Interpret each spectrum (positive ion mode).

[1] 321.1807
1. 83.0848 = 1560 C6H11+
2. 108.0816 = 3052 C7H10N+
3. 121.1010 = 276
4. 126.0917 = 2091 C7H12NO+ loss of C10H13NO3
5. 127.0928 = 242
6. 134.0985 = 264
7. 136.0753 = 2954 C8H10NO+ loss of C9H15NO3
8. 150.0909 = 4124 C9H12NO+ loss of C8H13NO3
9. 151.0936 = 676
10. 168.1020 = 10000 C9H14NO2+ loss of C8H11NO2
11. 169.1031 = 680
12. 178.0863 = 5396 C10H12NO2+ loss of C7H13NO2
13. 179.0886 = 778
14. 196.0970 = 6006 C10H14NO3+ loss of C7H11NO
15. 197.1004 = 565
16. 215.1269 = 331
17. 217.1315 = 242
18. 233.1684 = 280
19. 261.1576 = 740
20. 273.1584 = 353
21. 275.1746 = 3735 C16H23N2O2+ loss of CH2O2
22. 276.1773 = 1092
23. 293.1856 = 4275 C16H25N2O3+ loss of CO
24. 294.1891 = 608
25. 303.1706 = 6719 C17H23N2O3+ loss of H2O
26. 304.1706 = 939
27. 307.0831 = 965
28. 321.1804 = 3728 precursor
C17H25N2O4+; most likely C17H24N2O4 as [M+H]+. No structure assigned. Confidence 0.91. tR 159 s.

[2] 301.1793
1. 91.0547 = 1061 C7H7+
2. 97.0673 = 846
3. 115.0526 = 2057
4. 121.0641 = 10000 C8H9O+ loss of C11H16O2
5. 122.0690 = 2289
6. 131.0865 = 1360
7. 133.0619 = 846
8. 133.1000 = 1061
9. 135.0815 = 1957
10. 137.0964 = 978 C9H13O+ loss of C10H12O2
11. 141.1005 = 763
12. 144.0550 = 995
13. 147.0791 = 1874
14. 149.0968 = 1393 C10H13O+ loss of C9H12O2
15. 159.0815 = 1675 C11H11O+ loss of C8H14O2
16. 161.0958 = 1061 C11H13O+ loss of C8H12O2
17. 163.1120 = 1210 C11H15O+ loss of C8H10O2
18. 164.1178 = 929
19. 171.0759 = 1559
20. 173.1025 = 1808
21. 181.0664 = 1161
22. 187.1149 = 1128
23. 222.1052 = 812
24. 223.1140 = 1045
25. 241.1654 = 1327
26. 265.1591 = 3152 C19H21O+ loss of 2 H2O
27. 266.1513 = 895
28. 283.1682 = 6001 C19H23O2+ loss of H2O
The ion is C19H25O3+. Confidence 1.00. tR 160 s.
Structure candidates for C19H24O3 [M+H]+, most likely first: Testolactone, CC12CCC3C(CCC4=CC(=O)C=CC43C)C1CCC(=O)O2: 0.26; 9alpha-hydroxyandrosta-1,4-diene-3,17-dione, CC12CCC3(O)C(CCC4=CC(=O)C=CC43C)C1CCC2=O: 0.18; CC12C=CC(=O)C=C1CCC1C2C(O)CC2(C)C(=O)CCC12: 0.11; adrenosterone, CC12CC(=O)C3C(CCC4=CC(=O)CCC43C)C1CCC2=O: 0.06; not listed: 0.39

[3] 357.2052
1. 81.0706 = 781 C6H9+
2. 109.1027 = 1577
3. 119.0859 = 730 C9H11+
4. 121.0649 = 10000 C8H9O+
5. 133.1027 = 1043
6. 135.0815 = 2441
7. 145.0622 = 622
8. 147.0809 = 2842 C10H11O+
9. 148.0877 = 601
10. 159.1168 = 2086 C12H15+ loss of C10H14O4
11. 161.0946 = 771
12. 165.0919 = 678 C10H13O2+ loss of C12H16O2
13. 171.0812 = 1161 C12H11O+ loss of C10H18O3
14. 173.0953 = 1886 C12H13O+ loss of C10H16O3
15. 175.1113 = 694 C12H15O+ loss of C10H14O3
16. 177.1269 = 1840 C12H17O+ loss of C10H12O3
17. 189.1266 = 930 C13H17O+ loss of C9H12O3
18. 203.1392 = 724
19. 225.1278 = 1439 C16H17O+ loss of C6H12O3
20. 241.1208 = 663
21. 253.1574 = 843 C18H21O+ loss of C4H8O3
22. 265.1581 = 3181 C19H21O+ loss of C3H8O3
23. 293.1913 = 3218 C21H25O+ loss of CH2O2 + H2O
24. 294.1934 = 992
25. 311.2014 = 2791 C21H27O2+ loss of CH2O2
26. 312.2071 = 1182
27. 339.1957 = 6611 C22H27O3+ loss of H2O
28. 340.1962 = 1382
The ion is C22H29O4+. Class: Steroids and steroid derivatives. Confidence 1.00. tR 177 s.

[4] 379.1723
1. 79.0545 = 1410 C6H7+
2. 93.0706 = 2487 C7H9+
3. 105.0690 = 2000 C8H9+
4. 119.0866 = 984
5. 121.1004 = 7803 C9H13+
6. 125.0969 = 746 C8H13O+
7. 133.1004 = 715 C10H13+
8. 161.1365 = 1036
9. 162.1327 = 601
10. 177.1273 = 2404 C12H17O+
11. 179.1370 = 881
12. 181.1190 = 435 C9H18NaO2+ loss of C9H10O5
13. 201.1303 = 611
14. 201.1615 = 425
15. 237.1480 = 2260 C14H21O3+ loss of C4H7NaO4
16. 240.1668 = 456
17. 241.1370 = 1171
18. 259.1366 = 860
19. 261.1461 = 1088 C14H22NaO3+ loss of C4H6O4
20. 262.1392 = 425
21. 291.1461 = 435
22. 301.1667 = 1761
23. 302.1741 = 446
24. 316.1563 = 414
25. 319.1515 = 5762 C16H24NaO5+ loss of C2H4O2
26. 321.1739 = 3274
27. 377.1730 = 1295
28. 379.1726 = 10000 precursor
C18H28NaO7+; most likely C18H28O7 as [M+Na]+. No structure assigned. Class: Carboxylic acids and derivatives. Confidence 0.94. tR 186 s.

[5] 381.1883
1. 79.0560 = 224
2. 91.0560 = 146
3. 93.0689 = 129
4. 119.0853 = 102
5. 120.0872 = 119
6. 121.1018 = 549 C9H13+
7. 122.1070 = 119
8. 135.1191 = 85
9. 145.1006 = 148 C11H13+
10. 161.1317 = 328 C12H17+
11. 177.1252 = 114
12. 179.1402 = 202 C10H20NaO+
13. 237.1509 = 401
14. 239.1663 = 98
15. 242.1636 = 89
16. 253.0842 = 83
17. 259.1305 = 116 C14H20NaO3+ loss of C4H10O4
18. 261.1465 = 520 C14H22NaO3+ loss of C4H8O4
19. 280.8295 = 81
20. 319.1094 = 91
21. 319.1508 = 748 C16H24NaO5+ loss of C2H6O2
22. 320.1534 = 139
23. 321.1662 = 2886 C16H26NaO5+ loss of C2H4O2
24. 322.1693 = 268
25. 323.1471 = 854
26. 344.1559 = 100
27. 379.1733 = 1008
28. 381.1882 = 10000 precursor
C18H30NaO7+; most likely C18H30O7 as [M+Na]+. No structure assigned. Confidence 0.96. tR 188 s.
Structure candidates for C18H30O7 [M+Na]+, most likely first: 2-[6-(2,4-diacetyloxybutyl)-3-methyloxan-2-yl]ethyl acetate, CC(=O)OCCC(CC1CCC(C)C(CCOC(C)=O)O1)OC(C)=O: 0.16; not listed: 0.84

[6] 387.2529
1. 93.0707 = 1204 C7H9+
2. 97.0646 = 1427 C6H9O+
3. 105.0693 = 1184 C8H9+
4. 107.0851 = 2612 C8H11+
5. 109.0643 = 1761 C7H9O+
6. 119.0873 = 2844
7. 121.0648 = 10000 C8H9O+
8. 121.1010 = 1863 C9H13+
9. 135.0787 = 2671
10. 145.1011 = 1538 C11H13+
11. 147.0806 = 1417 C10H11O+
12. 147.1194 = 2408
13. 161.0973 = 1630
14. 167.1058 = 2996 C10H15O2+
15. 173.0976 = 2217
16. 179.1068 = 1781 C11H15O2+
17. 205.1564 = 1316
18. 235.1755 = 1589
19. 269.1897 = 2542 C19H25O+ loss of C5H10O3
20. 309.2192 = 1670
21. 323.2368 = 4221 C23H31O+ loss of CH2O2 + H2O
22. 333.2199 = 1255 C24H29O+ loss of 3 H2O
23. 351.2287 = 2783
24. 367.2232 = 1184
25. 369.2423 = 7441 C24H33O3+ loss of H2O
26. 370.2465 = 3301
27. 385.2387 = 1022
28. 387.2521 = 4241 precursor
The ion is C24H35O4+. Class: Steroids and steroid derivatives. Confidence 0.99. tR 200 s.
Structure candidates for C24H34O4 [M+H]+, most likely first: 7,12-Dioxochol-5-en-24-oic Acid, CC(CCC(=O)O)C1CCC2C3C(=O)C=C4CCCCC4(C)C3CC(=O)C12C: 0.05; 3,12-Dioxochol-4-en-24-oic Acid, CC(CCC(=O)O)C1CCC2C3CCC4=CC(=O)CCC4(C)C3CC(=O)C12C: 0.04; 1,7-Dioxo-5beta-chol-2-en-24-oic acid, CC(CCC(=O)O)C1CCC2C3C(=O)CC4CC=CC(=O)C4(C)C3CCC12C: 0.03; 12alpha-Hydroxy-3-oxochola-1,4-dien-24-oic Acid, CC(CCC(=O)O)C1CCC2C3CCC4=CC(=O)C=CC4(C)C3CC(O)C12C: 0.03; not listed: 0.85

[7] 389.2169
1. 79.0548 = 1130 C6H7+
2. 81.0707 = 542 C6H9+
3. 91.0550 = 598 C7H7+
4. 93.0689 = 2053 C7H9+
5. 94.0729 = 304
6. 95.0485 = 284
7. 95.0851 = 623 C7H11+
8. 107.0862 = 2510 C8H11+
9. 108.0882 = 243
10. 109.1006 = 233
11. 121.1012 = 781 C9H13+
12. 147.0556 = 289
13. 147.1197 = 649
14. 149.1331 = 10000 C11H17+
15. 150.1365 = 933
16. 159.1162 = 400 C12H15+
17. 167.0323 = 243
18. 167.1411 = 704
19. 189.1631 = 507 C14H21+
20. 190.1737 = 360
21. 205.1454 = 269
22. 209.1534 = 269
23. 225.1674 = 284
24. 259.1561 = 279
25. 329.1952 = 724 C17H29O6+ loss of C2H4O2
26. 353.2468 = 253
27. 355.2598 = 380
28. 373.2644 = 243
C19H33O8+; most likely C19H32O8 as [M+H]+. No structure assigned. Class: Carboxylic acids and derivatives. Confidence 0.96. tR 210 s.

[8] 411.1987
1. 79.0545 = 376 C6H7+
2. 81.0691 = 301 C6H9+
3. 93.0699 = 423 C7H9+
4. 107.0864 = 417 C8H11+
5. 115.0352 = 72
6. 121.1014 = 280 C9H13+
7. 133.1015 = 150 C10H13+
8. 139.1178 = 82
9. 149.1320 = 2203 C11H17+
10. 150.1341 = 151
11. 159.1119 = 106
12. 175.1497 = 123
13. 185.0234 = 116
14. 209.1593 = 125
15. 223.0695 = 79
16. 233.1937 = 82
17. 277.0089 = 115
18. 291.1560 = 145 C15H24NaO4+ loss of C4H8O4
19. 315.2287 = 73
20. 349.1977 = 225 C18H30NaO5+ loss of CH2O3
21. 350.2038 = 125
22. 351.1795 = 2766
23. 352.1805 = 408
24. 353.1887 = 172
25. 382.9392 = 75
26. 406.1641 = 79
27. 409.2214 = 737
28. 411.1986 = 10000 precursor
C19H32NaO8+; most likely C19H32O8 as [M+Na]+. No structure assigned. Class: Carboxylic acids and derivatives. Confidence 0.95. tR 211 s.

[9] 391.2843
1. 81.0706 = 1260 C6H9+
2. 91.0544 = 709 C7H7+
3. 93.0688 = 898
4. 95.0853 = 832 C7H11+
5. 121.1001 = 857
6. 131.0858 = 700 C10H11+
7. 145.1009 = 3088 C11H13+
8. 146.1048 = 791
9. 149.0236 = 2233 C8H5O3+
10. 149.1330 = 4102 C11H17+
11. 150.1357 = 931
12. 175.1475 = 750 C13H19+
13. 199.1502 = 956
14. 211.1510 = 709
15. 215.1778 = 1384
16. 309.2570 = 7539 C23H33+ loss of CH6O4
17. 310.2591 = 906
18. 325.2519 = 1202 C23H33O+ loss of CH6O3
19. 327.2668 = 832 C23H35O+ loss of CH2O2 + H2O
20. 337.2505 = 3723
21. 338.2518 = 692
22. 355.2617 = 10000 C24H35O2+ loss of 2 H2O
23. 356.2649 = 1598
24. 373.2729 = 5684 C24H37O3+ loss of H2O
25. 374.2719 = 923
26. 389.2462 = 857
27. 389.2702 = 1285
28. 391.2793 = 1442
C24H39O4+; most likely C24H38O4 as [M+H]+. No structure assigned. Class: Steroids and steroid derivatives. Confidence 0.92. tR 213 s.
Structure candidates for C24H38O4 [M+H]+, most likely first: 12-Ketolithocholic acid, CC(CCC(=O)O)C1CCC2C3CCC4CC(O)CCC4(C)C3CC(=O)C12C: 0.20; 3beta-Hydroxy-11-oxo-5beta-cholan-24-oic Acid, CC(CCC(=O)O)C1CCC2C3CCC4CC(O)CCC4(C)C3C(=O)CC12C: 0.06; 3a,7k-chenodeoxy-cholic-acid, CC(CCC(=O)O)C1CCC2C3C(=O)CC4CC(O)CCC4(C)C3CCC12C: 0.06; 7beta-Hydroxy-12-oxo-5beta-cholan-24-oic Acid, CC(CCC(=O)O)C1CCC2C3C(O)CC4CCCCC4(C)C3CC(=O)C12C: 0.03; not listed: 0.65

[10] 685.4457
1. 121.0646 = 4509 C8H9O+
2. 122.0678 = 482
3. 135.0805 = 572 C9H11O+
4. 135.1169 = 1389 C10H15+
5. 136.1190 = 182
6. 147.0797 = 506 C10H11O+
7. 147.1163 = 184
8. 159.0815 = 125
9. 159.1179 = 167
10. 161.0966 = 423 C11H13O+
11. 161.1317 = 204
12. 163.1485 = 350
13. 173.0968 = 705 C12H13O+
14. 175.1123 = 179
15. 187.1090 = 145
16. 191.1444 = 225
17. 205.1577 = 255
18. 217.1611 = 204
19. 267.1727 = 468
20. 269.1901 = 1934 C19H25O+
21. 270.1913 = 496
22. 297.2214 = 1406 C21H29O+
23. 298.2245 = 330
24. 307.2044 = 443 C22H27O+
25. 325.2157 = 1968 C22H29O2+
26. 326.2202 = 366
27. 343.2262 = 10000 C22H31O3+
28. 344.2297 = 1992
The ion is C44H61O6+. Class: Steroids and steroid derivatives. Confidence 0.93. tR 218 s.

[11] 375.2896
1. 81.0712 = 1174
2. 95.0850 = 2026 C7H11+
3. 105.0726 = 1459
4. 107.0845 = 682
5. 119.0866 = 1193
6. 145.1010 = 1326 C11H13+
7. 161.1320 = 682 C12H17+
8. 163.1153 = 720
9. 167.1048 = 739
10. 176.1579 = 852
11. 177.1644 = 1174 C13H21+ loss of C11H18O3
12. 191.1478 = 701
13. 195.1821 = 814
14. 201.1631 = 928 C15H21+ loss of C9H18O3
15. 225.0649 = 720
16. 243.2150 = 833
17. 244.1862 = 1174
18. 247.1717 = 776
19. 255.2180 = 871
20. 261.1896 = 795
21. 314.2294 = 720
22. 337.2504 = 814
23. 339.2800 = 909
24. 340.2422 = 720
25. 355.2646 = 2273
26. 356.2721 = 720
27. 357.2780 = 10000 C24H37O2+ loss of H2O
28. 358.2686 = 757
The ion is C24H39O3+. Class: Steroids and steroid derivatives. Confidence 0.99. tR 229 s.

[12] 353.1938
1. 81.0350 = 68
2. 83.0132 = 77 C4H3O2+
3. 91.0537 = 107 C7H7+
4. 93.0697 = 93 C7H9+
5. 95.0864 = 680 C7H11+
6. 99.0424 = 74
7. 109.0987 = 413
8. 121.0685 = 76
9. 139.0803 = 62
10. 147.1210 = 87
11. 151.1487 = 659 C11H19+
12. 152.1482 = 60
13. 182.0809 = 99
14. 207.1693 = 64
15. 217.2073 = 62
16. 219.1661 = 64
17. 231.1709 = 83 C14H24NaO+ loss of C3H6O5
18. 233.1518 = 294 C13H22NaO2+ loss of C4H8O4
19. 233.1879 = 130 C14H26NaO+ loss of C3H4O5
20. 271.1994 = 77
21. 291.1932 = 68
22. 291.9613 = 99
23. 293.1712 = 1843 C15H26NaO4+ loss of C2H4O2
24. 294.1778 = 504
25. 295.1705 = 81
26. 297.2213 = 66
27. 351.2151 = 819
28. 353.1928 = 10000 precursor
C17H30NaO6+; most likely C17H30O6 as [M+Na]+. No structure assigned. Confidence 0.96. tR 232 s.
Structure candidates for C17H30O6 [M+Na]+, most likely first: (3,7-diacetyloxy-2,8-dimethylnonan-5-yl) acetate, CC(=O)OC(CC(OC(C)=O)C(C)C)CC(OC(C)=O)C(C)C: 0.11; 2,2-bis(acetyloxymethyl)nonyl acetate, CCCCCCCC(COC(C)=O)(COC(C)=O)COC(C)=O: 0.11; not listed: 0.78

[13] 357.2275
1. 75.0799 = 544 C4H11O+
2. 79.0539 = 1194 C6H7+
3. 81.0691 = 1963 C6H9+
4. 83.0845 = 1247 C6H11+
5. 85.0643 = 663 C5H9O+
6. 91.0543 = 1631 C7H7+
7. 93.0698 = 3315 C7H9+
8. 94.0759 = 610
9. 95.0854 = 5532 C7H11+
10. 96.0896 = 1220
11. 97.0998 = 1326
12. 107.0841 = 4390
13. 108.0925 = 583
14. 109.1010 = 3369 C8H13+
15. 113.0939 = 955
16. 121.1012 = 6191 C9H13+
17. 122.1054 = 676
18. 135.1170 = 3025 C10H15+
19. 149.1292 = 597
20. 177.1639 = 10000 C13H21+ loss of C6H12O6
21. 178.1651 = 1154
22. 195.1748 = 557 C13H23O+ loss of C6H10O5
23. 237.1869 = 1353
24. 239.1542 = 583
25. 297.2152 = 743
26. 303.1721 = 544
27. 341.2212 = 517
28. 355.1982 = 1074
C19H33O6+; most likely C19H32O6 as [M+H]+. No structure assigned. Confidence 0.96. tR 233 s.

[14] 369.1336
1. 117.0335 = 2251 C8H5O+
2. 134.0364 = 597
3. 135.0449 = 177 C8H7O2+
4. 136.0517 = 555
5. 137.0610 = 636
6. 145.0284 = 5928 C9H5O2+
7. 146.0339 = 890
8. 149.0602 = 1583 C9H9O2+
9. 151.0374 = 575
10. 151.0775 = 762
11. 161.0597 = 1349 C10H9O2+
12. 165.0700 = 383 C13H9+
13. 175.0753 = 905 C11H11O2+ loss of C10H10O4
14. 177.0544 = 10000 C10H9O3+ loss of C11H12O3
15. 178.0586 = 757
16. 182.0727 = 169
17. 203.0719 = 214
18. 219.0634 = 836
19. 225.0924 = 527
20. 238.0608 = 218
21. 245.0807 = 989 C14H13O4+ loss of C7H8O2
22. 253.0836 = 1188
23. 254.0917 = 306
24. 259.0978 = 194 C15H15O4+ loss of C6H6O2
25. 285.1125 = 5361 C17H17O4+ loss of C4H4O2
26. 286.1168 = 1016
27. 299.1202 = 254
28. 369.1331 = 2554 precursor
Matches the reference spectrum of curcumin. Formula C21H20O6, ion [M+H]+, structure COc1cc(C=CC(=O)CC(=O)C=Cc2ccc(O)c(OC)c2)ccc1O. Could also be COc1ccc(C=CC(=O)CC(=O)C=Cc2cccc(O)c2OC)cc1O. Class: Phenylpropanoids and polyketides / Diarylheptanoids. tR 242 s.

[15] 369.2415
1. 81.0705 = 321
2. 91.0550 = 320
3. 95.0860 = 302
4. 119.0868 = 277
5. 121.0644 = 10000 C8H9O+
6. 122.0680 = 889
7. 135.0798 = 705 C9H11O+
8. 135.1163 = 1558 C10H15+
9. 147.0804 = 1344 C10H11O+
10. 147.1168 = 355
11. 159.0803 = 330
12. 161.0953 = 796 C11H13O+
13. 161.1307 = 287
14. 173.0956 = 701 C12H13O+ loss of C12H20O2
15. 177.0544 = 1257 C10H9O3+ loss of C14H24
16. 187.1106 = 290
17. 189.1636 = 992 C14H21+ loss of C10H12O3
18. 215.1803 = 291
19. 217.1578 = 292
20. 235.1711 = 253
21. 269.1888 = 2307 C19H25O+ loss of C5H8O2
22. 270.1919 = 451
23. 285.1120 = 746
24. 323.2361 = 654 C23H31O+ loss of CH2O2
25. 333.2213 = 335
26. 351.2302 = 1107 C24H31O2+ loss of H2O
27. 352.2331 = 287
28. 369.2428 = 1097 precursor
C24H33O3+; most likely C24H32O3 as [M+H]+. No structure assigned. Class: Steroids and steroid derivatives. Confidence 0.96. tR 245 s.
Structure candidates for C24H32O3 [M+H]+, most likely first: CC(C=CC(=O)O)C1CCC2C3CCC4=CC(=O)C=CC4(C)C3CCC12C: 0.47; not listed: 0.53

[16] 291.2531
1. 85.1007 = 2354 C6H13+
2. 89.0599 = 10000
3. 99.1173 = 490 C7H15+ loss of C9H20O4
4. 107.0459 = 510
5. 107.0724 = 490
6. 133.0853 = 961
7. 151.0966 = 6904 C6H15O4+ loss of C10H20
8. 152.1012 = 1216
9. 153.0022 = 569
10. 177.1590 = 412
11. 186.0429 = 647
12. 217.0878 = 529
13. 249.1912 = 863
14. 276.0460 = 686
C16H35O4+; most likely C16H34O4 as [M+H]+. No structure assigned. Class: Organooxygen compounds. Confidence 0.96. tR 249 s.
Structure candidates for C16H34O4 [M+H]+, most likely first: 2-[2-(2-decoxyethoxy)ethoxy]ethanol, CCCCCCCCCCOCCOCCOCCO: 0.30; 2-[2-[2-(8-methylnonoxy)ethoxy]ethoxy]ethanol, CC(C)CCCCCCCOCCOCCOCCO: 0.16; 2-[2-[2-(7-methylnonoxy)ethoxy]ethoxy]ethanol, CCC(C)CCCCCCOCCOCCOCCO: 0.06; 2-[2-[2-(3-methylnonoxy)ethoxy]ethoxy]ethanol, CCCCCCC(C)CCOCCOCCOCCO: 0.06; not listed: 0.42

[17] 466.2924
1. 81.0707 = 250
2. 83.0834 = 180
3. 89.0619 = 375
4. 98.9845 = 746 H4O4P+
5. 102.0684 = 195
6. 107.0887 = 232
7. 119.0866 = 180
8. 121.0636 = 290
9. 121.1008 = 386
10. 133.0847 = 397
11. 135.0272 = 221
12. 146.0914 = 184
13. 149.0979 = 584
14. 175.1136 = 397
15. 189.1265 = 386
16. 198.0516 = 265
17. 216.0653 = 276
18. 233.2277 = 202
19. 294.2782 = 1625 C19H36NO+ loss of C3H9O6P
20. 295.2823 = 232
21. 325.2738 = 10000 C20H37O3+ loss of C2H8NO4P
22. 326.2780 = 1409
23. 327.2784 = 345
24. 353.1577 = 687
25. 405.2302 = 823
26. 448.2704 = 368
27. 463.2647 = 489
28. 466.2883 = 518 precursor
[M+H]+ of LPE 17:1, C22H44NO7P (rule-based lipid annotation). Double-bond position and branching are not determined. tR 250 s.

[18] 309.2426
1. 79.0533 = 5776 C6H7+
2. 81.0708 = 10000 C6H9+
3. 83.0883 = 1699
4. 93.0696 = 5293 C7H9+
5. 94.0740 = 922
6. 95.0848 = 6797 C7H11+
7. 97.0996 = 1311
8. 98.9793 = 631
9. 107.0869 = 1602
10. 111.0795 = 1796 C7H11O+ loss of C12H22O2
11. 121.0995 = 1213
12. 133.0640 = 1359 C9H9O+ loss of C10H24O2
13. 133.1001 = 1456
14. 134.1730 = 728
15. 135.1160 = 3301 C10H15+ loss of C9H18O3
16. 153.0854 = 1456
17. 161.1290 = 1213
18. 178.1714 = 2087
19. 231.2131 = 2913
20. 243.9218 = 534
21. 248.2086 = 1359
22. 249.1826 = 1311
23. 251.2024 = 1650
24. 268.8774 = 825
25. 301.2913 = 1844
The ion is C19H33O3+. Confidence 0.97. tR 256 s.

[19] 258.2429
1. 81.0697 = 61
2. 85.0679 = 72
3. 85.1001 = 113
4. 89.0592 = 74
5. 90.0546 = 124
6. 103.0730 = 72
7. 134.0720 = 59
8. 153.1215 = 59
9. 158.0735 = 54
10. 196.1702 = 61
11. 212.2364 = 255 C14H30N+ loss of CH2O2
12. 213.2177 = 68
13. 230.2480 = 3257 C14H32NO+ loss of CO
14. 231.2513 = 410
15. 240.2318 = 1207 C15H30NO+ loss of H2O
16. 241.2377 = 63
17. 244.8940 = 86
18. 251.9552 = 83
19. 258.2421 = 10000 precursor
C15H32NO2+; most likely C15H31NO2 as [M+H]+. No structure assigned. Confidence 0.94. tR 260 s.

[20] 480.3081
1. 83.0879 = 218
2. 85.1004 = 168
3. 89.0596 = 281
4. 93.0698 = 141
5. 95.0854 = 161
6. 102.0671 = 170
7. 107.0859 = 226
8. 122.0677 = 126
9. 124.0156 = 144
10. 133.0862 = 222
11. 155.0089 = 312
12. 165.0925 = 286
13. 173.0212 = 222
14. 198.0518 = 201
15. 216.0634 = 484 C5H15NO6P+
16. 265.2513 = 386
17. 266.2569 = 156
18. 308.2962 = 1158 C20H38NO+ loss of C3H9O6P
19. 309.2988 = 227
20. 339.2893 = 10000 C21H39O3+ loss of C2H8NO4P
21. 340.2928 = 1313
22. 341.2968 = 297
23. 419.2526 = 511
24. 420.2594 = 215
25. 425.3359 = 166
26. 462.3001 = 518 C23H45NO6P+ loss of H2O
27. 463.2982 = 138
28. 480.3073 = 1234 precursor
LPE 18:1, C23H46NO7P, [M+H]+; lysophosphatidylethanolamine by its class-specific fragments. tR 263 s.

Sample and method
Sample origin: Homo sapiens
Mass spectrometer: maXis
Study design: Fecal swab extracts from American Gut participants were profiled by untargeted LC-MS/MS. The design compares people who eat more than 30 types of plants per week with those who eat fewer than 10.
Extract: 90% ethanol-water
Material: feces (swab extract)
Project: AMG Veg 500 09222016
MassIVE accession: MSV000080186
